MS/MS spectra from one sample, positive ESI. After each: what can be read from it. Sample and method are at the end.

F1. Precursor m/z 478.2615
large [above 20% of base peak]: 79.054 [C6H7+], 85.028 [C4H5O2+], 93.070 [C7H9+], 105.018 [C3H5O4+], 126.022 [C2H8NO3S+], 127.039 [C6H7O3+], 135.117 [C10H15+], 195.138 [C12H19O2+], 208.063 [C7H14NO4S+], 335.236 [C24H31O+], 353.247 [C24H33O2+], 460.252 [C26H38NO4S+ (loss of H2O)], 478.261 [precursor]
medium [5-20%]: 55.054 [C4H7+], 69.034 [C4H5O+], 87.008 [C3H3O3+], 107.085 [C8H11+], 159.117 [C12H15+]
Assignment: Tentative composition C26H40NO5S+. Class: Steroids and steroid derivatives. Confidence 0.89. RT = 288 s

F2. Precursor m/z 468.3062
large [above 20% of base peak]: 110.071 [C5H8N3+], 156.077 [C6H10N3O2+], 468.306 [precursor]
medium [5-20%]: 67.054 [C5H7+], 69.070 [C5H9+], 81.070 [C6H9+], 83.060 [C4H7N2+], 93.045 [C5H5N2+], 95.060 [C5H7N2+], 95.085 [C7H11+], 109.101 [C8H13+], 422.302 [C23H40N3O4+ (loss of CH2O2)]
small [below 5%]: 55.054, 79.054 [C6H7+], 83.086 [C6H11+], 91.054, 126.022, 450.253
Assignment: Ion C24H42N3O6+, likely [M+H]+ of C24H41N3O6; structure open. Confidence 0.91. RT = 289 s

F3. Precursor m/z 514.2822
large [above 20% of base peak]: 126.022 [C2H8NO3S+], 208.063 [C7H14NO4S+], 335.236 [C24H31O+], 353.247 [C24H33O2+], 460.250 [C26H38NO4S+ (loss of 3 H2O)], 478.262 [C26H40NO5S+ (loss of 2 H2O)], 496.272 [C26H42NO6S+ (loss of H2O)]
medium [5-20%]: 55.054 [C4H7+], 81.070 [C6H9+], 93.070 [C7H9+], 95.085 [C7H11+], 105.070 [C8H9+], 119.085 [C9H11+], 145.101 [C11H13+], 147.117 [C11H15+], 157.101 [C12H13+], 159.117 [C12H15+], 371.256
Assignment: Ion C26H44NO7S+, likely [M+H]+ of C26H43NO7S; structure open. Class: Steroids and steroid derivatives. Confidence 0.94. RT = 289 s.
Ranked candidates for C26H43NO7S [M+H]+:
0.07 7-oxo-taurodeoxycholate, CC(CCC(=O)NCCS(=O)(=O)O)C1CCC2C3C(=O)CC4CC(O)CCC4(C)C3CC(O)C12C
0.06 CC(CCC(=O)NCCS(=O)(=O)O)C1CCC2C3C(=O)C(O)C4CC(O)CCC4(C)C3CCC12C (in silico)
0.87 something else

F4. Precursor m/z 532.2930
large [above 20% of base peak]: 126.022 [C2H8NO3S+], 208.063 [C7H14NO4S+], 335.236 [C24H31O+], 460.250 [C26H38NO4S+ (loss of H8O4)], 478.261 [C26H40NO5S+ (loss of 3 H2O)], 496.271 [C26H42NO6S+ (loss of 2 H2O)]
medium [5-20%]: 55.054 [C4H7+], 81.070 [C6H9+], 93.070 [C7H9+], 95.085 [C7H11+], 105.070 [C8H9+], 108.011 [C2H6NO2S+], 145.101 [C11H13+], 157.101 [C12H13+], 159.117 [C12H15+], 197.132 [C15H17+], 211.148 [C16H19+], 353.247 [C24H33O2+]
Assignment: Ion C26H46NO8S+, likely [M+H]+ of C26H45NO8S; structure open. Class: Steroids and steroid derivatives. Confidence 0.98. RT = 290 s.
Ranked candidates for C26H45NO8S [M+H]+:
0.09 CC(CCC(=O)NCCS(=O)(=O)O)C1CCC2C3C(O)CC4C(O)C(O)CCC4(C)C3CC(O)C12C
0.05 CC(CCC(=O)NCCS(=O)(=O)O)C1CCC2(O)C3C(O)CC4CC(O)CC(O)C4(C)C3CCC12C
0.05 CC(CC(O)C(=O)NCCS(=O)(=O)O)C1CC(O)C2C3C(O)CC4CC(O)CCC4(C)C3CCC12C
0.03 CC(CCC(=O)NCCS(=O)(=O)O)C1CCC2C3C(O)C(O)C4CC(O)CCC4(C)C3CC(O)C12C (in silico)
0.78 something else

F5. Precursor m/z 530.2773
large [above 20% of base peak]: 95.085 [C7H11+], 126.022 [C2H8NO3S+], 145.101 [C11H13+], 253.194 [C19H25+], 369.242 [C24H33O3+], 476.242 [C23H40O8S+•], 494.257 [C26H40NO6S+ (loss of 2 H2O)]
medium [5-20%]: 81.070 [C6H9+], 93.070 [C7H9+], 105.070 [C8H9+], 107.085 [C8H11+], 119.085 [C9H11+], 124.042 [C3H10NO2S+], 131.085 [C10H11+], 157.101 [C12H13+], 159.117 [C12H15+], 333.221 [C24H29O+], 351.231 [C24H31O2+]
Assignment: Ion C26H44NO8S+, likely [M+H]+ of C26H43NO8S; structure open. Class: Steroids and steroid derivatives. Confidence 0.90. RT = 291 s.
Ranked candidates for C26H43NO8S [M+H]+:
0.10 CC(C=CC(=O)NCCS(=O)(=O)O)C1CCC2C3C(O)C(O)C4CC(O)CCC4(C)C3CC(O)C12C
0.90 something else

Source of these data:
Source: Mus musculus
Instrument: Q Exactive
Study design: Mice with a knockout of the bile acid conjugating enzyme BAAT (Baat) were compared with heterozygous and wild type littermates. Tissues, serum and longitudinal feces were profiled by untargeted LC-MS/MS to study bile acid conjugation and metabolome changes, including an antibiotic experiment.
Sample metadata: extract: 70% methanol; material: ileum
Data set: BAAT knockout mouse metabolome
